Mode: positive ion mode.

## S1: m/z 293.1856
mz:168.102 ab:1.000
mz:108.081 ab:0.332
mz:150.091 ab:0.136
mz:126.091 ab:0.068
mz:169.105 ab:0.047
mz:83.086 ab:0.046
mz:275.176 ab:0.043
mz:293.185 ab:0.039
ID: Ion formula C16H25N2O3+; adduct and structure open. RT 4.9 min.
Fragment ions: 83.086: C6H11+; 108.081: C7H10N+; 126.091: C7H12NO+; 150.091: C9H12NO+; 168.102: C9H14NO2+; 275.176: C16H23N2O2+ loss of H2O; 293.185: C16H25N2O3+ (precursor)

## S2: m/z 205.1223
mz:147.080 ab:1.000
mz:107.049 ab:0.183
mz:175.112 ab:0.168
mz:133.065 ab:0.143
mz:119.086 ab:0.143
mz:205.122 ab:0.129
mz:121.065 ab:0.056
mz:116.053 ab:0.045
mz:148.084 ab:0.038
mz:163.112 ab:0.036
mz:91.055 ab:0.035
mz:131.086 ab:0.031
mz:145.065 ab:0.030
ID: Ion formula C13H17O2+; adduct and structure open. RT 4.9 min.
Fragment ions: 107.049: C7H7O+ loss of C6H10O; 119.086: C9H11+ loss of C4H6O2; 121.065: C8H9O+ loss of C5H8O; 133.065: C9H9O+ loss of C4H8O; 147.080: C10H11O+ loss of C3H6O; 175.112: C12H15O+ loss of CH2O; 205.122: C13H17O2+ (precursor)

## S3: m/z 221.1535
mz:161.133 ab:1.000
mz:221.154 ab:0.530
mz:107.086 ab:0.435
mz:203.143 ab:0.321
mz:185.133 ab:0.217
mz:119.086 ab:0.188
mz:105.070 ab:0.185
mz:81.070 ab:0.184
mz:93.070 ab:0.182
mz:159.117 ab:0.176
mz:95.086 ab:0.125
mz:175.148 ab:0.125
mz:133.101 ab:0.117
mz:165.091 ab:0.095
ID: Ion formula C14H21O2+; adduct and structure open. RT 5.1 min.
Fragment ions: 81.070: C6H9+; 93.070: C7H9+; 95.086: C7H11+; 105.070: C8H9+; 107.086: C8H11+; 119.086: C9H11+; 133.101: C10H13+ loss of C4H8O2; 159.117: C12H15+ loss of C2H6O2; 161.133: C12H17+ loss of C2H4O2; 165.091: C10H13O2+ loss of C4H8; 175.148: C13H19+ loss of CH2O2; 185.133: C14H17+ loss of 2 H2O; 203.143: C14H19O+ loss of H2O; 221.154: C14H21O2+ (precursor)

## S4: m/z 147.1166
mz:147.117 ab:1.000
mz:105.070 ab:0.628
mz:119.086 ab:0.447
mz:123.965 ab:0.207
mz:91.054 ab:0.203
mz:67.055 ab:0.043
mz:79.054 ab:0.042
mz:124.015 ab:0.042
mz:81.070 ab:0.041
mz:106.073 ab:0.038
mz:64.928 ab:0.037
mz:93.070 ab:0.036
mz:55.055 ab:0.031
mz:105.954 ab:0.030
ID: Ion formula C11H15+; adduct and structure open. RT 5.1 min.
Fragment ions: 55.055: C4H7+ loss of C7H8; 67.055: C5H7+ loss of C6H8; 79.054: C6H7+ loss of C5H8; 81.070: C6H9+ loss of C5H6; 91.054: C7H7+ loss of C4H8; 93.070: C7H9+ loss of C4H6; 105.070: C8H9+ loss of C3H6; 119.086: C9H11+ loss of C2H4; 147.117: C11H15+ (precursor)

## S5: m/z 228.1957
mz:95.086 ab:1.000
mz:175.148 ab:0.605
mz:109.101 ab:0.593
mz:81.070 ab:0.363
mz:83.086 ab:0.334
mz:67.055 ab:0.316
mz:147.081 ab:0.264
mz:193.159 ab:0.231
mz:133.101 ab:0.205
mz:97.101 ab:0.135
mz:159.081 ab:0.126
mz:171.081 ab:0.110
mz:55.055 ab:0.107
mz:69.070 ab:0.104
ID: Ion formula C13H26NO2+; adduct and structure open. RT 4.7 min.
Fragment ions: 55.055: C4H7+; 67.055: C5H7+; 69.070: C5H9+; 81.070: C6H9+; 83.086: C6H11+; 95.086: C7H11+; 97.101: C7H13+; 109.101: C8H13+; 133.101: C10H13+ loss of C3H13NO2; 175.148: C13H19+ loss of 2 H2O + NH3; 193.159: C13H21O+ loss of H2O + NH3

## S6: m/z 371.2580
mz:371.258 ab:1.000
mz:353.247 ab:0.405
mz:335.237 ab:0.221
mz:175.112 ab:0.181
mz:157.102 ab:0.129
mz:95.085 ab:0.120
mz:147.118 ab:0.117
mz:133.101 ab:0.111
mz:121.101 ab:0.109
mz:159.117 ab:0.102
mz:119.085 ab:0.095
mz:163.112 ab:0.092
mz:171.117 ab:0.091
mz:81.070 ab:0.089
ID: Ion formula C24H35O3+; adduct and structure open. RT 4.9 min.
Fragment ions: 81.070: C6H9+; 95.085: C7H11+; 119.085: C9H11+; 121.101: C9H13+; 133.101: C10H13+; 147.118: C11H15+; 157.102: C12H13+; 159.117: C12H15+; 163.112: C11H15O+; 171.117: C13H15+; 175.112: C12H15O+; 335.237: C24H31O+ loss of 2 H2O; 353.247: C24H33O2+ loss of H2O; 371.258: C24H35O3+ (precursor)

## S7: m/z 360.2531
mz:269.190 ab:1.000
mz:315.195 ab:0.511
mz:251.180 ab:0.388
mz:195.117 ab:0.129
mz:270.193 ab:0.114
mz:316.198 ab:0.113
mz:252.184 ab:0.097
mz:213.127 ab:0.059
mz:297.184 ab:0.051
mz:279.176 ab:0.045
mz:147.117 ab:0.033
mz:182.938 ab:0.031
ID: Ion formula C22H34NO3+; adduct and structure open. RT 4.6 min.
Fragment ions: 195.117: C15H15+; 213.127: C15H17O+; 251.180: C19H23+; 269.190: C19H25O+ loss of C3H9NO2; 297.184: C20H25O2+ loss of C2H9NO; 315.195: C20H27O3+ loss of C2H7N

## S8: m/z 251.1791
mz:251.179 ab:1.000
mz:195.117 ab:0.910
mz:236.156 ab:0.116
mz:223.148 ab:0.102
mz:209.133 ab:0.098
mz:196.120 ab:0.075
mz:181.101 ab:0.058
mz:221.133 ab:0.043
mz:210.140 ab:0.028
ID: Ion formula C19H23+; adduct and structure open. RT 4.6 min.
Fragment ions: 181.101: C14H13+ loss of C5H10; 195.117: C15H15+ loss of C4H8; 209.133: C16H17+ loss of C3H6; 221.133: C17H17+ loss of C2H6; 223.148: C17H19+ loss of C2H4; 236.156: C18H20+•; 251.179: C19H23+ (precursor)

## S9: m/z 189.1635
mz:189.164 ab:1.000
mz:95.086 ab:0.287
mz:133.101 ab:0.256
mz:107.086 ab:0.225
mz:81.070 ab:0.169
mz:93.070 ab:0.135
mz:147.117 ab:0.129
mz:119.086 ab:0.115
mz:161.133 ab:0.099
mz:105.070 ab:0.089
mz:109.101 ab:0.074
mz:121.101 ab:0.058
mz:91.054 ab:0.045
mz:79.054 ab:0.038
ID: Ion formula C14H21+; adduct and structure open. RT 5.1 min.
Fragment ions: 79.054: C6H7+; 81.070: C6H9+; 91.054: C7H7+ loss of C7H14; 93.070: C7H9+ loss of C7H12; 95.086: C7H11+ loss of C7H10; 105.070: C8H9+ loss of C6H12; 107.086: C8H11+ loss of C6H10; 109.101: C8H13+ loss of C6H8; 119.086: C9H11+ loss of C5H10; 121.101: C9H13+ loss of C5H8; 133.101: C10H13+ loss of C4H8; 147.117: C11H15+ loss of C3H6; 161.133: C12H17+ loss of C2H4; 189.164: C14H21+ (precursor)

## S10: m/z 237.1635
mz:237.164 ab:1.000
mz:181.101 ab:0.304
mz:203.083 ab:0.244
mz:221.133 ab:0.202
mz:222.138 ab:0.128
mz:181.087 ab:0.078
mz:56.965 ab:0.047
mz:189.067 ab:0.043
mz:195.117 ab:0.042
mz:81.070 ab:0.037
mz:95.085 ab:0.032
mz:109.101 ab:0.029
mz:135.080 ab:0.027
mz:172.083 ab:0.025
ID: Ion formula C18H21+; adduct and structure open. RT 4.6 min.
Fragment ions: 81.070: C6H9+; 95.085: C7H11+; 109.101: C8H13+; 181.101: C14H13+ loss of C4H8; 195.117: C15H15+ loss of C3H6; 221.133: C17H17+ loss of CH4; 237.164: C18H21+ (precursor)

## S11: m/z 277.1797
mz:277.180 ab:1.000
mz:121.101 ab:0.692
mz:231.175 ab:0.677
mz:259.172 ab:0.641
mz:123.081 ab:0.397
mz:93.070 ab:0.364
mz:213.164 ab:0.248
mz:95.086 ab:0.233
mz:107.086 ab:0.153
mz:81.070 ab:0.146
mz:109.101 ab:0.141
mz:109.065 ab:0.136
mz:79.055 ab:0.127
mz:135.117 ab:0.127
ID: Ion formula C17H25O3+; adduct and structure open. RT 4.7 min.
Fragment ions: 79.055: C6H7+; 81.070: C6H9+; 93.070: C7H9+; 95.086: C7H11+; 107.086: C8H11+; 109.065: C7H9O+; 109.101: C8H13+; 121.101: C9H13+; 123.081: C8H11O+; 135.117: C10H15+; 213.164: C16H21+ loss of CH2O2 + H2O; 231.175: C16H23O+ loss of CH2O2; 277.180: C17H25O3+ (precursor)
Ranked candidates for C17H24O3 [M+H]+: 13-Keto-8(14)-Podocarpen-18-oic acid, CC1(C(=O)O)CCCC2(C)C3CCC(=O)C=C3CCC12 (0.10); not listed (0.90)

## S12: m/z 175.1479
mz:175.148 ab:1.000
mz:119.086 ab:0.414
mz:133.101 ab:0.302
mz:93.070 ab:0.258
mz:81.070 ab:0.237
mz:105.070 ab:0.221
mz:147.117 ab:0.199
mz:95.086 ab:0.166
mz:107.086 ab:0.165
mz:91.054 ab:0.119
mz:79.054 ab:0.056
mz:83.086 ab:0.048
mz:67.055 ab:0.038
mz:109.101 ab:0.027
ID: Ion formula C13H19+; adduct and structure open. RT 5.1 min.
Fragment ions: 67.055: C5H7+; 79.054: C6H7+ loss of C7H12; 81.070: C6H9+ loss of C7H10; 83.086: C6H11+ loss of C7H8; 91.054: C7H7+ loss of C6H12; 93.070: C7H9+ loss of C6H10; 95.086: C7H11+ loss of C6H8; 105.070: C8H9+ loss of C5H10; 107.086: C8H11+ loss of C5H8; 109.101: C8H13+ loss of C5H6; 119.086: C9H11+ loss of C4H8; 133.101: C10H13+ loss of C3H6; 147.117: C11H15+ loss of C2H4; 175.148: C13H19+ (precursor)

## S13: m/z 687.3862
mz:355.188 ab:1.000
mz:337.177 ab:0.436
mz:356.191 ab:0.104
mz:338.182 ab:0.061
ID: Ion formula C40H56NaO8+; adduct and structure open. RT 4.6 min.
Fragment ions: 337.177: C20H26NaO3+; 355.188: C20H28NaO4+

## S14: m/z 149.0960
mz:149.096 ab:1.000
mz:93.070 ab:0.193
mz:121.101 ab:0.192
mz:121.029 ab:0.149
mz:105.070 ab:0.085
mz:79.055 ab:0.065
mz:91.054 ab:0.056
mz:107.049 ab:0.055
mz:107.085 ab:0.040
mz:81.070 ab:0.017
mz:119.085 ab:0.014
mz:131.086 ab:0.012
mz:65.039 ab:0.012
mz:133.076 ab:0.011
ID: Ion formula C10H13O+; adduct and structure open. RT 5.0 min.
Fragment ions: 65.039: C5H5+ loss of C5H8O; 79.055: C6H7+ loss of C4H6O; 81.070: C6H9+ loss of C4H4O; 91.054: C7H7+ loss of C3H6O; 93.070: C7H9+ loss of C3H4O; 105.070: C8H9+ loss of C2H4O; 107.049: C7H7O+ loss of C3H6; 107.085: C8H11+ loss of C2H2O; 119.085: C9H11+ loss of CH2O; 121.101: C9H13+ loss of CO; 131.086: C10H11+ loss of H2O; 149.096: C10H13O+ (precursor)
Ranked candidates for C10H12O [M+H]+: Mesitaldehyde, Cc1cc(C)c(C=O)c(C)c1 (0.09); Cuminaldehyde, CC(C)c1ccc(C=O)cc1 (0.03); 2,4,5-trimethylbenzaldehyde, Cc1cc(C)c(C=O)cc1C (0.03); not listed (0.85)

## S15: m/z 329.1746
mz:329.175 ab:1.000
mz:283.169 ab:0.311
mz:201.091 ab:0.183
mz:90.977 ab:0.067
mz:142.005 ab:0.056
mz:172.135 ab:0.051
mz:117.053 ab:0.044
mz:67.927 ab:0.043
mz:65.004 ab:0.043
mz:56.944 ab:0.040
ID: Ion formula C20H25O4+; adduct and structure open. RT 5.0 min.
Fragment ions: 201.091: C13H13O2+; 283.169: C19H23O2+ loss of CH2O2; 329.175: C20H25O4+ (precursor)
Ranked candidates for C20H24O4 [M+H]+: CC1OC(=O)c2cc3c(cc21)CCC1C(C)(C(=O)O)CCCC31C (0.11); not listed (0.89)

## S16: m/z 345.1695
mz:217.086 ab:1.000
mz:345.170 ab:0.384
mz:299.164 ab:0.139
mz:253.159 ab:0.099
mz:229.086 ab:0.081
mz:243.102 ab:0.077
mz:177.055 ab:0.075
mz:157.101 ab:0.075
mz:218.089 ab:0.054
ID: Ion formula C20H25O5+; adduct and structure open. Likely class: Prenol lipids. RT 4.6 min.
Fragment ions: 157.101: C12H13+; 177.055: C10H9O3+; 217.086: C13H13O3+; 229.086: C14H13O3+; 243.102: C15H15O3+; 253.159: C18H21O+ loss of C2H4O4; 299.164: C19H23O3+ loss of CH2O2; 345.170: C20H25O5+ (precursor)

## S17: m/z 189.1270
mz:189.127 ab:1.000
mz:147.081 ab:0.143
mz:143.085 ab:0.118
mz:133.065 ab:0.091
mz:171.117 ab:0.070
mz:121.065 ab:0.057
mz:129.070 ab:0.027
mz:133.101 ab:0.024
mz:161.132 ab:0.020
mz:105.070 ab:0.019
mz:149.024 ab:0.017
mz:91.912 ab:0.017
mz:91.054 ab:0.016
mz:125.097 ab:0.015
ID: Ion formula C13H17O+; adduct and structure open. RT 4.6 min.
Fragment ions: 91.054: C7H7+ loss of C6H10O; 105.070: C8H9+ loss of C5H8O; 121.065: C8H9O+ loss of C5H8; 125.097: C8H13O+ loss of C5H4; 129.070: C10H9+ loss of C3H8O; 133.065: C9H9O+ loss of C4H8; 133.101: C10H13+ loss of C3H4O; 143.085: C11H11+ loss of C2H6O; 147.081: C10H11O+ loss of C3H6; 161.132: C12H17+ loss of CO; 171.117: C13H15+ loss of H2O; 189.127: C13H17O+ (precursor)

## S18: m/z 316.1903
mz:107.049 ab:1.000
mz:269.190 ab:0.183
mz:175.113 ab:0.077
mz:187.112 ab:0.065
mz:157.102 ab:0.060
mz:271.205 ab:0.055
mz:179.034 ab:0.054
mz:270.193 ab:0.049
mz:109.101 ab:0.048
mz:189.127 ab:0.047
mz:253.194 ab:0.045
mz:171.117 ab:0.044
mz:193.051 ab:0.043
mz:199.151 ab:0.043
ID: Ion formula C19H26NO3+; adduct and structure open. RT 4.9 min.
Fragment ions: 107.049: C7H7O+; 109.101: C8H13+; 157.102: C12H13+; 171.117: C13H15+; 175.113: C12H15O+; 187.112: C13H15O+; 189.127: C13H17O+

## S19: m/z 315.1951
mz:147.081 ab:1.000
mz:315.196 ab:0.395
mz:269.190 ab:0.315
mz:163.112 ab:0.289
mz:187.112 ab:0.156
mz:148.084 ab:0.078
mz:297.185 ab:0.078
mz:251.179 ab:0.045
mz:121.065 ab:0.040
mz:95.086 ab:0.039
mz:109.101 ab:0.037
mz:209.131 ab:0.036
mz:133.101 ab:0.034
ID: Ion formula C20H27O3+; adduct and structure open. RT 4.9 min.
Fragment ions: 121.065: C8H9O+; 147.081: C10H11O+; 163.112: C11H15O+; 187.112: C13H15O+; 251.179: C19H23+ loss of CH2O2 + H2O; 269.190: C19H25O+ loss of CH2O2; 297.185: C20H25O2+ loss of H2O; 315.196: C20H27O3+ (precursor)

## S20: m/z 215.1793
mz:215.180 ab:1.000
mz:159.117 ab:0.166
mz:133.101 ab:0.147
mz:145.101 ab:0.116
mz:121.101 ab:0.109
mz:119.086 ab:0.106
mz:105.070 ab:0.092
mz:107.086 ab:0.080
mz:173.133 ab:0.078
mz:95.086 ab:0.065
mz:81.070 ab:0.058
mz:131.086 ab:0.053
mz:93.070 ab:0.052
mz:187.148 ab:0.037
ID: Ion formula C16H23+; adduct and structure open. RT 5.1 min.
Fragment ions: 81.070: C6H9+; 93.070: C7H9+; 95.086: C7H11+; 105.070: C8H9+; 107.086: C8H11+; 119.086: C9H11+ loss of C7H12; 121.101: C9H13+ loss of C7H10; 131.086: C10H11+ loss of C6H12; 133.101: C10H13+ loss of C6H10; 145.101: C11H13+ loss of C5H10; 159.117: C12H15+ loss of C4H8; 173.133: C13H17+ loss of C3H6; 187.148: C14H19+ loss of C2H4; 215.180: C16H23+ (precursor)

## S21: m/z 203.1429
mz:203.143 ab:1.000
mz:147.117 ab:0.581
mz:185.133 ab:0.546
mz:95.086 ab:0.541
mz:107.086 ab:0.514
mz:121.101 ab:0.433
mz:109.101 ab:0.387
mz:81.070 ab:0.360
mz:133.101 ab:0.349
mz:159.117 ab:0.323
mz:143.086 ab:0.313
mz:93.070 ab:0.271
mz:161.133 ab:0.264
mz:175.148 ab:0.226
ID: Level 3: related to the [M+H-2H2O]+ ion of 5-hydroxyculmorin, CC1(C)C(O)CCC2(C)C3C(O)CC2(C)C(O)C31, with -CH4 (-16.0313 Da). Ion formula C14H19O+. The link is tentative. RT 5.1 min.
Fragment ions: 81.070: C6H9+; 93.070: C7H9+; 95.086: C7H11+; 107.086: C8H11+ loss of C6H8O; 109.101: C8H13+ loss of C6H6O; 121.101: C9H13+ loss of C5H6O; 133.101: C10H13+ loss of C4H6O; 143.086: C11H11+ loss of C3H8O; 147.117: C11H15+ loss of C3H4O; 159.117: C12H15+ loss of C2H4O; 161.133: C12H17+ loss of C2H2O; 175.148: C13H19+ loss of CO; 185.133: C14H17+ loss of H2O; 203.143: C14H19O+ (precursor)

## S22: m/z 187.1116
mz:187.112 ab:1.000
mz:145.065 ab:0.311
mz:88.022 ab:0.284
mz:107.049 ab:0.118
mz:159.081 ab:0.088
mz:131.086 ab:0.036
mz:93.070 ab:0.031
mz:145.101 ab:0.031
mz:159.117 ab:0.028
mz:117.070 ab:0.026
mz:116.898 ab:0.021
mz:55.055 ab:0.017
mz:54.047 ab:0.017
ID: Ion formula C13H15O+; adduct and structure open. RT 4.9 min.
Fragment ions: 55.055: C4H7+; 93.070: C7H9+ loss of C6H6O; 107.049: C7H7O+ loss of C6H8; 117.070: C9H9+ loss of C4H6O; 131.086: C10H11+ loss of C3H4O; 145.065: C10H9O+ loss of C3H6; 145.101: C11H13+ loss of C2H2O; 159.081: C11H11O+ loss of C2H4; 159.117: C12H15+ loss of CO; 187.112: C13H15O+ (precursor)

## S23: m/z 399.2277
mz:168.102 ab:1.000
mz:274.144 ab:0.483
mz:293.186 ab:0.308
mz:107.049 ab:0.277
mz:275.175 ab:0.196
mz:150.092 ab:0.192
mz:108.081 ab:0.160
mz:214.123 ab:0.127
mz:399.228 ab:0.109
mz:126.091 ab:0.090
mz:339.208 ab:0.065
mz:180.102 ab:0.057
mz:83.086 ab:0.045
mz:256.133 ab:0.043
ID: Likely formula C23H30N2O4 ([M+H]+, ion C23H31N2O4+). RT 4.6 min.
Fragment ions: 83.086: C6H11+; 107.049: C7H7O+; 108.081: C7H10N+; 126.091: C7H12NO+; 150.092: C9H12NO+; 168.102: C9H14NO2+; 180.102: C10H14NO2+; 214.123: C14H16NO+; 256.133: C16H18NO2+; 274.144: C16H20NO3+; 275.175: C16H23N2O2+; 293.186: C16H25N2O3+; 399.228: C23H31N2O4+ (precursor)

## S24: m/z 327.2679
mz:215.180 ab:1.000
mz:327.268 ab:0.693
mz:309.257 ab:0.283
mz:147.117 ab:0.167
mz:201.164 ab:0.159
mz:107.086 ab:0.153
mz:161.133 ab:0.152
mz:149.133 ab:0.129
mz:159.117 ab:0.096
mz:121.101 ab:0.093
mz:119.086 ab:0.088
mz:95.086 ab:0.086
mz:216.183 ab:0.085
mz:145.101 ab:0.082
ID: Ion formula C23H35O+; adduct and structure open. Likely class: Steroids and steroid derivatives. RT 5.1 min.
Fragment ions: 95.086: C7H11+; 107.086: C8H11+; 119.086: C9H11+; 121.101: C9H13+; 145.101: C11H13+; 147.117: C11H15+; 149.133: C11H17+; 159.117: C12H15+; 161.133: C12H17+; 201.164: C15H21+; 215.180: C16H23+; 309.257: C23H33+ loss of H2O; 327.268: C23H35O+ (precursor)
Ranked candidates for C23H34O [M+H]+: C=C1C=CCC23CCC4C(CCC5CC(O)CCC54C)C2CCC13 (0.07); C#CC(C)C1CCC2C3CC=C4CC(O)CCC4(C)C3CCC12C (0.06); CC1CC(O)CC2CCC3=C4CCC5CCCCC5C4=CCC3C12 (0.03); not listed (0.84)

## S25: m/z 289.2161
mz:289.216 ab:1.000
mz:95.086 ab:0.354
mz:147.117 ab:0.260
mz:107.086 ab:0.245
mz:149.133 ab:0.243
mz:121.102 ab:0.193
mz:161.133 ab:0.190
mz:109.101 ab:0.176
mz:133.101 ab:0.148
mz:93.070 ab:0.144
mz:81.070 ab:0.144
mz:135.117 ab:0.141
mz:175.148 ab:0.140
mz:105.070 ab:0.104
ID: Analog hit: FA 18:3;O | [M+H-H2O]+ | delta +12.0000 | +C. That gives C19H29O2+. The link is tentative. RT 5.1 min.
Fragment ions: 81.070: C6H9+; 93.070: C7H9+; 95.086: C7H11+; 105.070: C8H9+; 107.086: C8H11+; 109.101: C8H13+; 121.102: C9H13+; 133.101: C10H13+; 135.117: C10H15+; 147.117: C11H15+; 149.133: C11H17+; 161.133: C12H17+; 175.148: C13H19+; 289.216: C19H29O2+ (precursor)

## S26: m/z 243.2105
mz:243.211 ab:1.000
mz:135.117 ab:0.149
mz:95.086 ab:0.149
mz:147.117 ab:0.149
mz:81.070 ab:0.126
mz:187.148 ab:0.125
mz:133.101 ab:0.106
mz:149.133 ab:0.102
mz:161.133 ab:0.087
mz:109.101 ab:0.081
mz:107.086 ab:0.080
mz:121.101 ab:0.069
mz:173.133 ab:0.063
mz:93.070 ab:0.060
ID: Ion formula C18H27+; adduct and structure open. RT 5.1 min.
Fragment ions: 81.070: C6H9+; 93.070: C7H9+; 95.086: C7H11+; 107.086: C8H11+; 109.101: C8H13+; 121.101: C9H13+; 133.101: C10H13+; 135.117: C10H15+; 147.117: C11H15+ loss of C7H12; 149.133: C11H17+ loss of C7H10; 161.133: C12H17+ loss of C6H10; 173.133: C13H17+ loss of C5H10; 187.148: C14H19+ loss of C4H8; 243.211: C18H27+ (precursor)

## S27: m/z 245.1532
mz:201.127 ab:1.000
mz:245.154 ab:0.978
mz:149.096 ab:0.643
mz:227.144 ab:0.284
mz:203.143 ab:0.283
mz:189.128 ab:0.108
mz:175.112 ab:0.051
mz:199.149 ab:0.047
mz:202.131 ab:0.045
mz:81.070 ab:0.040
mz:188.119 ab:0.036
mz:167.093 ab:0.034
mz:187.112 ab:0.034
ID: Ion formula C16H21O2+; adduct and structure open. Likely class: Benzopyrans. RT 5.0 min.
Fragment ions: 149.096: C10H13O+ loss of C6H8O; 175.112: C12H15O+ loss of C4H6O; 189.128: C13H17O+ loss of C3H4O; 199.149: C15H19+ loss of CH2O2; 201.127: C14H17O+ loss of C2H4O; 203.143: C14H19O+ loss of C2H2O; 227.144: C16H19O+ loss of H2O; 245.154: C16H21O2+ (precursor)

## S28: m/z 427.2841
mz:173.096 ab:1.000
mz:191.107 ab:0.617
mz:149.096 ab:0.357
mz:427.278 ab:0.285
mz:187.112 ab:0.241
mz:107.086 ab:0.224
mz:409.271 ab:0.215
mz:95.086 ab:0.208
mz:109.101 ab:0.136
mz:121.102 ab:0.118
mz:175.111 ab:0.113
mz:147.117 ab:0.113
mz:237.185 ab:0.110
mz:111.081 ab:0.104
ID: Ion formula C27H39O4+; adduct and structure open. Likely class: Steroids and steroid derivatives. RT 5.1 min.
Fragment ions: 95.086: C7H11+; 107.086: C8H11+; 109.101: C8H13+; 111.081: C7H11O+; 121.102: C9H13+; 147.117: C11H15+; 149.096: C10H13O+; 173.096: C12H13O+; 175.111: C12H15O+; 187.112: C13H15O+; 191.107: C12H15O2+; 237.185: C15H25O2+

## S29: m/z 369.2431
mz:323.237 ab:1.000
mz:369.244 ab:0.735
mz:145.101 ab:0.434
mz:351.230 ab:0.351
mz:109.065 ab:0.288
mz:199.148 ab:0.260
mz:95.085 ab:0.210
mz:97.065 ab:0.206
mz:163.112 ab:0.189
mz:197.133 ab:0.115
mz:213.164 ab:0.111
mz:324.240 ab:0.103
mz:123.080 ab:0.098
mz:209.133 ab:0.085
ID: Ion formula C24H33O3+; adduct and structure open. RT 5.1 min.
Fragment ions: 95.085: C7H11+; 97.065: C6H9O+; 109.065: C7H9O+; 123.080: C8H11O+; 145.101: C11H13+; 163.112: C11H15O+; 197.133: C15H17+; 199.148: C15H19+; 209.133: C16H17+; 213.164: C16H21+; 323.237: C23H31O+ loss of CH2O2; 369.244: C24H33O3+ (precursor)
Ranked candidates for C24H34O4 [M+H-H2O]+: 3,12-Dioxochol-4-en-24-oic Acid, CC(CCC(=O)O)C1CCC2C3CCC4=CC(=O)CCC4(C)C3CC(=O)C12C (0.17); not listed (0.83)

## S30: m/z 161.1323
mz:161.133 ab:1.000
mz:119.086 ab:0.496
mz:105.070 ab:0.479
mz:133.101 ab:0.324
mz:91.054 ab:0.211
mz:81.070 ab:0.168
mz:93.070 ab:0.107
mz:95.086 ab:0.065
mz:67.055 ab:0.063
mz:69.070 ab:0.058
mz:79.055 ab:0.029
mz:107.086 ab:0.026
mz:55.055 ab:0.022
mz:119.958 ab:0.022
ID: Ion formula C12H17+; adduct and structure open. RT 5.1 min.
Fragment ions: 55.055: C4H7+; 67.055: C5H7+ loss of C7H10; 69.070: C5H9+ loss of C7H8; 79.055: C6H7+ loss of C6H10; 81.070: C6H9+ loss of C6H8; 91.054: C7H7+ loss of C5H10; 93.070: C7H9+ loss of C5H8; 95.086: C7H11+ loss of C5H6; 105.070: C8H9+ loss of C4H8; 107.086: C8H11+ loss of C4H6; 119.086: C9H11+ loss of C3H6; 133.101: C10H13+ loss of C2H4; 161.133: C12H17+ (precursor)

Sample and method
Sample origin: Rattus norvegicus
Mass spectrometer: Q Exactive
Preparation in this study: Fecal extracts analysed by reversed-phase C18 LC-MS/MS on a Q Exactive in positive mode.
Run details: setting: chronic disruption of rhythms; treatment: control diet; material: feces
Dataset: ONR Primary - Rat - fecal
